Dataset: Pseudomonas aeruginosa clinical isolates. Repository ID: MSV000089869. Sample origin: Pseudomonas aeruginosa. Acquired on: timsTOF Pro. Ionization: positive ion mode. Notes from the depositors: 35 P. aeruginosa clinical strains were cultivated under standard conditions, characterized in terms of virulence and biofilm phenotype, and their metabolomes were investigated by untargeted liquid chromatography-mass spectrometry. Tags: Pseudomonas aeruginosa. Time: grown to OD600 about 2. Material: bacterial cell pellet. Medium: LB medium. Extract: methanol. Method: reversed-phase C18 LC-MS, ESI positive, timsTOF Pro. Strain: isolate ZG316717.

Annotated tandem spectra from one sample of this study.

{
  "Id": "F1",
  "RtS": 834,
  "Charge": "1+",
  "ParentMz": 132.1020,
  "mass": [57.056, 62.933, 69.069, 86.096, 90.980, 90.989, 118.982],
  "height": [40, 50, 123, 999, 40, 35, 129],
  "assignment": ["", "", "", "C5H12N+", "", "", ""]
}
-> Ion C6H14NO2+, likely [M+H]+ of C6H13NO2; structure open. Class: Carboxylic acids and derivatives.
Chance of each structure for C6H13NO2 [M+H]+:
Leucine, CC(C)CC(N)C(=O)O: 0.32
Isoleucine, CCC(C)C(N)C(=O)O: 0.04
not listed: 0.64

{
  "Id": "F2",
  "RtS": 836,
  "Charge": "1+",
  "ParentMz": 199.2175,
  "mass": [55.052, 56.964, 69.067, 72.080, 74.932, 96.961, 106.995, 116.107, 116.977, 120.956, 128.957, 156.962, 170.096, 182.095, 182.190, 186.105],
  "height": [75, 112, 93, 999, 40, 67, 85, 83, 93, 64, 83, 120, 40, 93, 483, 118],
  "assignment": ["", "", "", "C4H10N+", "", "", "", "", "", "", "", "", "", "", "C12H24N+", ""]
}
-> Ion C12H27N2+, likely [M+H]+ of C12H26N2; structure open.
Chance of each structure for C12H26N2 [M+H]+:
CCCCCC=CCNCCCCN: 0.16
not listed: 0.84

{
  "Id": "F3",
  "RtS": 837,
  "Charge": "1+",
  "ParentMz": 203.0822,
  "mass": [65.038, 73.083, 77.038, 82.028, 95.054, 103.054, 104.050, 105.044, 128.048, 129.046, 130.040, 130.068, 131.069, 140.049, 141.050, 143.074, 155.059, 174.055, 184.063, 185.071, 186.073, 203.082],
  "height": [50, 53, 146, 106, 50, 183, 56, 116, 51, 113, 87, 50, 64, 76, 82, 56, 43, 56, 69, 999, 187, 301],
  "assignment": ["", "", "C6H5+", "C4H4NO+", "", "C8H7+", "C7H6N+", "", "", "", "", "", "", "C10H6N+", "", "", "", "", "", "C11H9N2O+", "", "precursor"]
}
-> C11H10N2O2, [M+H]+: Vasicinone or an isomer (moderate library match). O=c1c2ccccc2nc2n1CCC2O
